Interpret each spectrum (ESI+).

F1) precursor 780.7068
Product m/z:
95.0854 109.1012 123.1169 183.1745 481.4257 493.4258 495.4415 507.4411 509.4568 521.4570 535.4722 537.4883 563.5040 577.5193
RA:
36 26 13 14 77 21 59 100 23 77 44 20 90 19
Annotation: triacylglycerol; TG 45:1; C48H90O6; [M+NH4]+. RT = 1613 s.
Peak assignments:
  577.5193 C37H69O4+
  563.5040 C36H67O4+
  537.4883 C34H65O4+
  535.4722 C34H63O4+
  521.4570 C33H61O4+
  509.4568 C32H61O4+
  507.4411 C32H59O4+
  495.4415 C31H59O4+
  493.4258 C31H57O4+
  481.4257 C30H57O4+
  183.1745 C12H23O+
  123.1169 C9H15+
  109.1012 C8H13+
  95.0854 C7H11+

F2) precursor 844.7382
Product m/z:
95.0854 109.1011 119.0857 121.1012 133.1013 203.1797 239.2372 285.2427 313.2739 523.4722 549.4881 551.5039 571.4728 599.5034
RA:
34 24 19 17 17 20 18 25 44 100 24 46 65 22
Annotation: [M+NH4]+ of TG 50:4, C53H94O6 (rule-based lipid annotation). Sum composition; the individual chains are not resolved. RT = 1621 s.
Peak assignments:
  599.5034 C39H67O4+
  571.4728 C37H63O4+
  551.5039 C35H67O4+
  549.4881 C35H65O4+
  523.4722 C33H63O4+
  313.2739 C19H37O3+
  285.2427 C17H33O3+
  239.2372 C16H31O+
  203.1797 C15H23+
  133.1013 C10H13+
  121.1012 C9H13+
  119.0857 C9H11+
  109.1011 C8H13+
  95.0854 C7H11+

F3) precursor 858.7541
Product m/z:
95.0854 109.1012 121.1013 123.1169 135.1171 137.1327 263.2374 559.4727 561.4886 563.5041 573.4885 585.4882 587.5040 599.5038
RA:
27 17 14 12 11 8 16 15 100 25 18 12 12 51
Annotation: Level 3: TG 51:4 | C54H96O6 | [M+NH4]+. RT = 1622 s.
Peak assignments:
  599.5038 C39H67O4+
  587.5040 C38H67O4+
  585.4882 C38H65O4+
  573.4885 C37H65O4+
  563.5041 C36H67O4+
  561.4886 C36H65O4+
  559.4727 C36H63O4+
  263.2374 C18H31O+
  137.1327 C10H17+
  135.1171 C10H15+
  123.1169 C9H15+
  121.1013 C9H13+
  109.1012 C8H13+
  95.0854 C7H11+

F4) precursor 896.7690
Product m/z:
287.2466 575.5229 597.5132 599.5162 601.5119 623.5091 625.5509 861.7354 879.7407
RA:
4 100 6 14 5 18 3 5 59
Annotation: Tentative composition C57H102NO6+. RT = 1626 s.
Peak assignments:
  861.7354 C57H97O5+
  575.5229 C34H71O6+

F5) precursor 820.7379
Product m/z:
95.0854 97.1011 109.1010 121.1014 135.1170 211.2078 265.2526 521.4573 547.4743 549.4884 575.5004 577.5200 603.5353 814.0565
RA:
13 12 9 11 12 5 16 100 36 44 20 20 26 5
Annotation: [M+NH4]+ of TG 48:2, C51H94O6 (rule-based lipid annotation). RT = 1627 s.
Peak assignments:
  603.5353 C39H71O4+
  577.5200 C37H69O4+
  549.4884 C35H65O4+
  521.4573 C33H61O4+
  265.2526 C18H33O+
  135.1170 C10H15+
  121.1014 C9H13+
  109.1010 C8H13+
  97.1011 C7H13+
  95.0854 C7H11+

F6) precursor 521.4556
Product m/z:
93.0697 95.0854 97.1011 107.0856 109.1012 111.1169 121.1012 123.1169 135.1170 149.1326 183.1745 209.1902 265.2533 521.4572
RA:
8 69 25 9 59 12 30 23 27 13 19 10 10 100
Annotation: The ion is C33H61O4+. Confidence 1.00. RT = 1631 s.
Peak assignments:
  521.4572 C33H61O4+ precursor
  265.2533 C18H33O+
  209.1902 C14H25O+
  183.1745 C12H23O+
  149.1326 C11H17+
  135.1170 C10H15+
  123.1169 C9H15+
  121.1012 C9H13+
  111.1169 C8H15+
  109.1012 C8H13+
  107.0856 C8H11+
  97.1011 C7H13+
  95.0854 C7H11+
  93.0697 C7H9+

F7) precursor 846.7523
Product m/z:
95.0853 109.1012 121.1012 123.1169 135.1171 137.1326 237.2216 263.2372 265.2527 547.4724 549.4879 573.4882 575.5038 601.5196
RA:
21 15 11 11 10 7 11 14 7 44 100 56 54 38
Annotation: Lipid: TG 50:3 (C53H96O6, [M+NH4]+). RT = 1632 s.
Peak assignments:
  601.5196 C39H69O4+
  575.5038 C37H67O4+
  573.4882 C37H65O4+
  549.4879 C35H65O4+
  547.4724 C35H63O4+
  265.2527 C18H33O+
  263.2372 C18H31O+
  237.2216 C16H29O+
  137.1326 C10H17+
  135.1171 C10H15+
  123.1169 C9H15+
  121.1012 C9H13+
  109.1012 C8H13+
  95.0853 C7H11+

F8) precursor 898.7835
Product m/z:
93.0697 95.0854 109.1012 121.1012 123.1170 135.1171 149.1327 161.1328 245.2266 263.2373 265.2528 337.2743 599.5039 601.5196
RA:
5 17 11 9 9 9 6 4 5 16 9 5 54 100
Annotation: Level 3: TG 54:5 | C57H100O6 | [M+NH4]+. Only the total of carbons and double bonds is known. RT = 1636 s.
Peak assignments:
  601.5196 C39H69O4+
  599.5039 C39H67O4+
  337.2743 C21H37O3+
  265.2528 C18H33O+
  263.2373 C18H31O+
  245.2266 C18H29+
  161.1328 C12H17+
  149.1327 C11H17+
  135.1171 C10H15+
  123.1170 C9H15+
  121.1012 C9H13+
  109.1012 C8H13+
  95.0854 C7H11+
  93.0697 C7H9+

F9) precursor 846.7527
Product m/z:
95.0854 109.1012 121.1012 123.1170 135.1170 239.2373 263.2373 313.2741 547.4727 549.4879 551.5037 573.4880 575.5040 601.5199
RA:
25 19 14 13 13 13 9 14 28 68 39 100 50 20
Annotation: [M+NH4]+ of TG 50:3, C53H96O6 (rule-based lipid annotation). RT = 1640 s.
Peak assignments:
  601.5199 C39H69O4+
  575.5040 C37H67O4+
  573.4880 C37H65O4+
  551.5037 C35H67O4+
  549.4879 C35H65O4+
  547.4727 C35H63O4+
  313.2741 C19H37O3+
  263.2373 C18H31O+
  239.2373 C16H31O+
  135.1170 C10H15+
  123.1170 C9H15+
  121.1012 C9H13+
  109.1012 C8H13+
  95.0854 C7H11+

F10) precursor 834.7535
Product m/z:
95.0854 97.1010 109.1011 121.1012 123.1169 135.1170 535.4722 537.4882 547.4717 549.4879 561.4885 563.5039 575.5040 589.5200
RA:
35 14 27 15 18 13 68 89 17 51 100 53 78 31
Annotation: Lipid: TG 49:2 (C52H96O6, [M+NH4]+). Sum composition; the individual chains are not resolved. RT = 1641 s.
Peak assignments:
  589.5200 C38H69O4+
  575.5040 C37H67O4+
  563.5039 C36H67O4+
  561.4885 C36H65O4+
  549.4879 C35H65O4+
  547.4717 C35H63O4+
  537.4882 C34H65O4+
  535.4722 C34H63O4+
  135.1170 C10H15+
  123.1169 C9H15+
  121.1012 C9H13+
  109.1011 C8H13+
  97.1010 C7H13+
  95.0854 C7H11+

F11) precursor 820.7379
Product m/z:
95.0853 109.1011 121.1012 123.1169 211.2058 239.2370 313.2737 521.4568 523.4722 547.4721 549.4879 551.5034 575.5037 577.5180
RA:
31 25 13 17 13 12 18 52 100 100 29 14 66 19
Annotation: Level 3: TG 48:2 | C51H94O6 | [M+NH4]+. Only the total of carbons and double bonds is known. RT = 1643 s.
Peak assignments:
  577.5180 C37H69O4+
  575.5037 C37H67O4+
  551.5034 C35H67O4+
  549.4879 C35H65O4+
  547.4721 C35H63O4+
  523.4722 C33H63O4+
  521.4568 C33H61O4+
  313.2737 C19H37O3+
  239.2370 C16H31O+
  211.2058 C14H27O+
  123.1169 C9H15+
  121.1012 C9H13+
  109.1011 C8H13+
  95.0853 C7H11+

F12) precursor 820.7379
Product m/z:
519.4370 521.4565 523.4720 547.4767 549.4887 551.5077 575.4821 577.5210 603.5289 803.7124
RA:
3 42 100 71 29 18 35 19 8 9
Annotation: Likely formula C51H94O6 ([M+NH4]+, ion C51H98NO6+). Class: Glycerolipids. Confidence 0.94. RT = 1643 s.
Peak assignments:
  803.7124 C51H95O6+
  577.5210 C37H69O4+
  549.4887 C35H65O4+
  523.4720 C33H63O4+
  521.4565 C33H61O4+

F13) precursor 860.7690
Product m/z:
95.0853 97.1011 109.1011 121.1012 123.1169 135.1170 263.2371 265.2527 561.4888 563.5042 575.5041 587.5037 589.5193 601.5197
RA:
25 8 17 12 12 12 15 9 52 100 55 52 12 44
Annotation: [M+NH4]+ of TG 51:3, C54H98O6 (rule-based lipid annotation). RT = 1647 s.
Peak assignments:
  601.5197 C39H69O4+
  589.5193 C38H69O4+
  587.5037 C38H67O4+
  575.5041 C37H67O4+
  563.5042 C36H67O4+
  561.4888 C36H65O4+
  265.2527 C18H33O+
  263.2371 C18H31O+
  135.1170 C10H15+
  123.1169 C9H15+
  121.1012 C9H13+
  109.1011 C8H13+
  97.1011 C7H13+
  95.0853 C7H11+

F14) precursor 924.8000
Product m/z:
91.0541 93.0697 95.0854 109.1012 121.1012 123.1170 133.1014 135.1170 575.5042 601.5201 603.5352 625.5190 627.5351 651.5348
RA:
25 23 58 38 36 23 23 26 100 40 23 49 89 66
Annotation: Lipid: TG 56:6 (C59H102O6, [M+NH4]+). RT = 1647 s.
Peak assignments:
  651.5348 C43H71O4+
  627.5351 C41H71O4+
  625.5190 C41H69O4+
  603.5352 C39H71O4+
  601.5201 C39H69O4+
  575.5042 C37H67O4+
  135.1170 C10H15+
  133.1014 C10H13+
  123.1170 C9H15+
  121.1012 C9H13+
  109.1012 C8H13+
  95.0854 C7H11+
  93.0697 C7H9+
  91.0541 C7H7+

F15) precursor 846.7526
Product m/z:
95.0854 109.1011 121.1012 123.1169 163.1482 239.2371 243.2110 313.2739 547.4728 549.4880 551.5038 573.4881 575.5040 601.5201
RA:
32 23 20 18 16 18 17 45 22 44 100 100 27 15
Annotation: [M+NH4]+ of TG 50:3, C53H96O6 (rule-based lipid annotation). RT = 1649 s.
Peak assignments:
  601.5201 C39H69O4+
  575.5040 C37H67O4+
  573.4881 C37H65O4+
  551.5038 C35H67O4+
  549.4880 C35H65O4+
  547.4728 C35H63O4+
  313.2739 C19H37O3+
  243.2110 C18H27+
  239.2371 C16H31O+
  163.1482 C12H19+
  123.1169 C9H15+
  121.1012 C9H13+
  109.1011 C8H13+
  95.0854 C7H11+

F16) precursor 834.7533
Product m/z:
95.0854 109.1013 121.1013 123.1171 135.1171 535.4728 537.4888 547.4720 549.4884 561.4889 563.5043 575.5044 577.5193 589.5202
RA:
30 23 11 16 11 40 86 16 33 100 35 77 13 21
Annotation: triacylglycerol; TG 49:2; C52H96O6; [M+NH4]+. RT = 1650 s.
Peak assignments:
  589.5202 C38H69O4+
  577.5193 C37H69O4+
  575.5044 C37H67O4+
  563.5043 C36H67O4+
  561.4889 C36H65O4+
  549.4884 C35H65O4+
  547.4720 C35H63O4+
  537.4888 C34H65O4+
  535.4728 C34H63O4+
  135.1171 C10H15+
  123.1171 C9H15+
  121.1013 C9H13+
  109.1013 C8H13+
  95.0854 C7H11+

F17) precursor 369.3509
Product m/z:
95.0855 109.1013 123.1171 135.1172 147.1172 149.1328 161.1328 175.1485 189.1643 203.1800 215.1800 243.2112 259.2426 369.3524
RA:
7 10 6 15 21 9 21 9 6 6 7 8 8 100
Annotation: The ion is C27H45+. Class: Steroids and steroid derivatives. Confidence 1.00. RT = 1652 s.
Peak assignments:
  369.3524 C27H45+ precursor
  259.2426 C19H31+
  243.2112 C18H27+
  215.1800 C16H23+
  203.1800 C15H23+
  189.1643 C14H21+
  175.1485 C13H19+
  161.1328 C12H17+
  149.1328 C11H17+
  147.1172 C11H15+
  135.1172 C10H15+
  123.1171 C9H15+
  109.1013 C8H13+
  95.0855 C7H11+

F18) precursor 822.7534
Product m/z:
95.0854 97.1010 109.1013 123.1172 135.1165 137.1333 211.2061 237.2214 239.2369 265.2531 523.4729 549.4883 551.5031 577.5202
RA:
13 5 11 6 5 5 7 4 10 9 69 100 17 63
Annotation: Lipid: TG 48:1 (C51H96O6, [M+NH4]+). Only the total of carbons and double bonds is known. RT = 1656 s.
Peak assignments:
  577.5202 C37H69O4+
  551.5031 C35H67O4+
  549.4883 C35H65O4+
  523.4729 C33H63O4+
  265.2531 C18H33O+
  239.2369 C16H31O+
  211.2061 C14H27O+
  137.1333 C10H17+
  135.1165 C10H15+
  123.1172 C9H15+
  109.1013 C8H13+
  97.1010 C7H13+
  95.0854 C7H11+

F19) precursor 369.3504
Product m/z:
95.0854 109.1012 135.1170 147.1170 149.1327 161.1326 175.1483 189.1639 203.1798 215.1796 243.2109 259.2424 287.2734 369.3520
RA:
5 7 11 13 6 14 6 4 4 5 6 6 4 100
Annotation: The ion is C27H45+. Class: Steroids and steroid derivatives. Confidence 1.00. RT = 1660 s.
Peak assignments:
  369.3520 C27H45+ precursor
  287.2734 C21H35+
  259.2424 C19H31+
  243.2109 C18H27+
  215.1796 C16H23+
  203.1798 C15H23+
  189.1639 C14H21+
  175.1483 C13H19+
  161.1326 C12H17+
  149.1327 C11H17+
  147.1170 C11H15+
  135.1170 C10H15+
  109.1012 C8H13+
  95.0854 C7H11+

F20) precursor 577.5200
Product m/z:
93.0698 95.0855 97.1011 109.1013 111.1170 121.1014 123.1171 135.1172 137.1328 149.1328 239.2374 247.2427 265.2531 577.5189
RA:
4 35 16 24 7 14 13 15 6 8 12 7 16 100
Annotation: The ion is C37H69O4+. Confidence 1.00. RT = 1662 s.
Peak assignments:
  577.5189 C37H69O4+ precursor
  265.2531 C18H33O+
  247.2427 C18H31+
  239.2374 C16H31O+
  149.1328 C11H17+
  137.1328 C10H17+
  135.1172 C10H15+
  123.1171 C9H15+
  121.1014 C9H13+
  111.1170 C8H15+
  109.1013 C8H13+
  97.1011 C7H13+
  95.0855 C7H11+
  93.0698 C7H9+

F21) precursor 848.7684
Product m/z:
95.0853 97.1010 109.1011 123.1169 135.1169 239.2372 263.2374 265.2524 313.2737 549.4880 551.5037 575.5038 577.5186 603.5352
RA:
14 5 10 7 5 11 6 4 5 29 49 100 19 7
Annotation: Lipid: TG 50:2 (C53H98O6, [M+NH4]+). Only the total of carbons and double bonds is known. RT = 1665 s.
Peak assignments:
  603.5352 C39H71O4+
  577.5186 C37H69O4+
  575.5038 C37H67O4+
  551.5037 C35H67O4+
  549.4880 C35H65O4+
  313.2737 C19H37O3+
  265.2524 C18H33O+
  263.2374 C18H31O+
  239.2372 C16H31O+
  135.1169 C10H15+
  123.1169 C9H15+
  109.1011 C8H13+
  97.1010 C7H13+
  95.0853 C7H11+

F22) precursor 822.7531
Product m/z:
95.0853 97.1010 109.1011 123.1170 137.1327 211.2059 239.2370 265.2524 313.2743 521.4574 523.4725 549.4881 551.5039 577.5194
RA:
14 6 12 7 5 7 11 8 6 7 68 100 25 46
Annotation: Level 3: TG 48:1 | C51H96O6 | [M+NH4]+. Only the total of carbons and double bonds is known. RT = 1666 s.
Peak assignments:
  577.5194 C37H69O4+
  551.5039 C35H67O4+
  549.4881 C35H65O4+
  523.4725 C33H63O4+
  521.4574 C33H61O4+
  313.2743 C19H37O3+
  265.2524 C18H33O+
  239.2370 C16H31O+
  211.2059 C14H27O+
  137.1327 C10H17+
  123.1170 C9H15+
  109.1011 C8H13+
  97.1010 C7H13+
  95.0853 C7H11+

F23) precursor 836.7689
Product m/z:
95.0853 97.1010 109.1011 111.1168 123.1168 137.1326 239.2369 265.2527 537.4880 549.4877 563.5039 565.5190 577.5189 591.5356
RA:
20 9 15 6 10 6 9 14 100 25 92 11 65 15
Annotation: Lipid: TG 49:1 (C52H98O6, [M+NH4]+). RT = 1668 s.
Peak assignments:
  591.5356 C38H71O4+
  577.5189 C37H69O4+
  565.5190 C36H69O4+
  563.5039 C36H67O4+
  549.4877 C35H65O4+
  537.4880 C34H65O4+
  265.2527 C18H33O+
  239.2369 C16H31O+
  137.1326 C10H17+
  123.1168 C9H15+
  111.1168 C8H15+
  109.1011 C8H13+
  97.1010 C7H13+
  95.0853 C7H11+

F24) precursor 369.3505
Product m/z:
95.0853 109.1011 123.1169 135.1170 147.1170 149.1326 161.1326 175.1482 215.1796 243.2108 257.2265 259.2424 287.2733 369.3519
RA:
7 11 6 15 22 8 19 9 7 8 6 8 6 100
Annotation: The ion is C27H45+. Class: Steroids and steroid derivatives. Confidence 1.00. RT = 1670 s.
Peak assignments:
  369.3519 C27H45+ precursor
  287.2733 C21H35+
  259.2424 C19H31+
  257.2265 C19H29+
  243.2108 C18H27+
  215.1796 C16H23+
  175.1482 C13H19+
  161.1326 C12H17+
  149.1326 C11H17+
  147.1170 C11H15+
  135.1170 C10H15+
  123.1169 C9H15+
  109.1011 C8H13+
  95.0853 C7H11+

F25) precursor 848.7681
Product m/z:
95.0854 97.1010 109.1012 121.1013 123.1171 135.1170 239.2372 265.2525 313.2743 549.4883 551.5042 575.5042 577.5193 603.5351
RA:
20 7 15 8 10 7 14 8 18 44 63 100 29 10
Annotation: Level 3: TG 50:2 | C53H98O6 | [M+NH4]+. RT = 1674 s.
Peak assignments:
  603.5351 C39H71O4+
  577.5193 C37H69O4+
  575.5042 C37H67O4+
  551.5042 C35H67O4+
  549.4883 C35H65O4+
  313.2743 C19H37O3+
  265.2525 C18H33O+
  239.2372 C16H31O+
  135.1170 C10H15+
  123.1171 C9H15+
  121.1013 C9H13+
  109.1012 C8H13+
  97.1010 C7H13+
  95.0854 C7H11+

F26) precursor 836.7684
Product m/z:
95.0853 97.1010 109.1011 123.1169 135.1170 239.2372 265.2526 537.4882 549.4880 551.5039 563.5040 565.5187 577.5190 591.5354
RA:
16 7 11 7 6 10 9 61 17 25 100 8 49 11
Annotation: Level 3: TG 49:1 | C52H98O6 | [M+NH4]+. RT = 1676 s.
Peak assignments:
  591.5354 C38H71O4+
  577.5190 C37H69O4+
  565.5187 C36H69O4+
  563.5040 C36H67O4+
  551.5039 C35H67O4+
  549.4880 C35H65O4+
  537.4882 C34H65O4+
  265.2526 C18H33O+
  239.2372 C16H31O+
  135.1170 C10H15+
  123.1169 C9H15+
  109.1011 C8H13+
  97.1010 C7H13+
  95.0853 C7H11+

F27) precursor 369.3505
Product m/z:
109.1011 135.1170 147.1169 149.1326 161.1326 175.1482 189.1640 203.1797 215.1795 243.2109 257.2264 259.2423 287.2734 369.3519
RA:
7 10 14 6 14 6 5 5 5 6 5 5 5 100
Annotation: The ion is C27H45+. Class: Steroids and steroid derivatives. Confidence 1.00. RT = 1678 s.
Peak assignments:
  369.3519 C27H45+ precursor
  287.2734 C21H35+
  259.2423 C19H31+
  257.2264 C19H29+
  243.2109 C18H27+
  215.1795 C16H23+
  203.1797 C15H23+
  189.1640 C14H21+
  175.1482 C13H19+
  161.1326 C12H17+
  149.1326 C11H17+
  147.1169 C11H15+
  135.1170 C10H15+
  109.1011 C8H13+

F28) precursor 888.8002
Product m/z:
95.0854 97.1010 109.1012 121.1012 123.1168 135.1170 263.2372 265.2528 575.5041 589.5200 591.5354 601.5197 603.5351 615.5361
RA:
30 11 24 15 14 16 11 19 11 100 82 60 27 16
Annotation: triacylglycerol; TG 53:3; C56H102O6; [M+NH4]+. RT = 1680 s.
Peak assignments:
  615.5361 C40H71O4+
  603.5351 C39H71O4+
  601.5197 C39H69O4+
  591.5354 C38H71O4+
  589.5200 C38H69O4+
  575.5041 C37H67O4+
  265.2528 C18H33O+
  263.2372 C18H31O+
  135.1170 C10H15+
  123.1168 C9H15+
  121.1012 C9H13+
  109.1012 C8H13+
  97.1010 C7H13+
  95.0854 C7H11+

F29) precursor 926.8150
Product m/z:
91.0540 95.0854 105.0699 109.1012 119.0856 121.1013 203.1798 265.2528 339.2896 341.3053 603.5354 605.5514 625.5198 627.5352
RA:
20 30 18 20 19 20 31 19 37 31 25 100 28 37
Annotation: [M+NH4]+ of TG 56:5, C59H104O6 (rule-based lipid annotation). Sum composition; the individual chains are not resolved. RT = 1681 s.
Peak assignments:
  627.5352 C41H71O4+
  625.5198 C41H69O4+
  605.5514 C39H73O4+
  603.5354 C39H71O4+
  341.3053 C21H41O3+
  339.2896 C21H39O3+
  265.2528 C18H33O+
  203.1798 C15H23+
  121.1013 C9H13+
  119.0856 C9H11+
  109.1012 C8H13+
  105.0699 C8H9+
  95.0854 C7H11+
  91.0540 C7H7+

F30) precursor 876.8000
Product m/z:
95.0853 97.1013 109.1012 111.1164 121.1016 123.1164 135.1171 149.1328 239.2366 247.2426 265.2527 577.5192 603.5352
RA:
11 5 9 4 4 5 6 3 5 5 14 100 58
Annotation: Lipid: TG 52:2 (C55H102O6, [M+NH4]+). RT = 1682 s.
Peak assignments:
  603.5352 C39H71O4+
  577.5192 C37H69O4+
  265.2527 C18H33O+
  247.2426 C18H31+
  239.2366 C16H31O+
  135.1171 C10H15+
  123.1164 C9H15+
  109.1012 C8H13+
  97.1013 C7H13+
  95.0853 C7H11+

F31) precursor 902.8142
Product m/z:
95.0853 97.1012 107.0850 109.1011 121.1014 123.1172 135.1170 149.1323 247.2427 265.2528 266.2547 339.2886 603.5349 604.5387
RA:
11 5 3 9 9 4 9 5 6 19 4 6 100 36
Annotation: Lipid: TG 54:3 (C57H104O6, [M+NH4]+). Only the total of carbons and double bonds is known. RT = 1685 s.
Peak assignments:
  603.5349 C39H71O4+
  339.2886 C21H39O3+
  265.2528 C18H33O+
  247.2427 C18H31+
  149.1323 C11H17+
  135.1170 C10H15+
  121.1014 C9H13+
  109.1011 C8H13+
  97.1012 C7H13+
  95.0853 C7H11+

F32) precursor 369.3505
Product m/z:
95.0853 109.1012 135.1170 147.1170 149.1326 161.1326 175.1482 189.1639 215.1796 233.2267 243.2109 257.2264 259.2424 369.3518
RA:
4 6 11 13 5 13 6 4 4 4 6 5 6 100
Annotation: The ion is C27H45+. Class: Steroids and steroid derivatives. Confidence 1.00. RT = 1686 s.
Peak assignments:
  369.3518 C27H45+ precursor
  259.2424 C19H31+
  257.2264 C19H29+
  243.2109 C18H27+
  233.2267 C17H29+
  215.1796 C16H23+
  189.1639 C14H21+
  175.1482 C13H19+
  161.1326 C12H17+
  149.1326 C11H17+
  147.1170 C11H15+
  135.1170 C10H15+
  109.1012 C8H13+
  95.0853 C7H11+

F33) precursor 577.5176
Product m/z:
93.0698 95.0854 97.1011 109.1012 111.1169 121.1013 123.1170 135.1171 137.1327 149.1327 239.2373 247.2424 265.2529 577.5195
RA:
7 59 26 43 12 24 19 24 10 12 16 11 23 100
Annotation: The ion is C37H69O4+. Confidence 1.00. RT = 1687 s.
Peak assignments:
  577.5195 C37H69O4+ precursor
  265.2529 C18H33O+
  247.2424 C18H31+
  239.2373 C16H31O+
  149.1327 C11H17+
  137.1327 C10H17+
  135.1171 C10H15+
  123.1170 C9H15+
  121.1013 C9H13+
  111.1169 C8H15+
  109.1012 C8H13+
  97.1011 C7H13+
  95.0854 C7H11+
  93.0698 C7H9+

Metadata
Organism: Homo sapiens
Mass spectrometer: LTQ Velos ETD
Preparation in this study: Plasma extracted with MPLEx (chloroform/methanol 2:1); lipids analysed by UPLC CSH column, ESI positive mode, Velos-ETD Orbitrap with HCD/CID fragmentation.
Method: LC-MS/MS lipidomics, positive mode
Clinical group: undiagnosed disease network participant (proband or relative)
Material: blood plasma
Title: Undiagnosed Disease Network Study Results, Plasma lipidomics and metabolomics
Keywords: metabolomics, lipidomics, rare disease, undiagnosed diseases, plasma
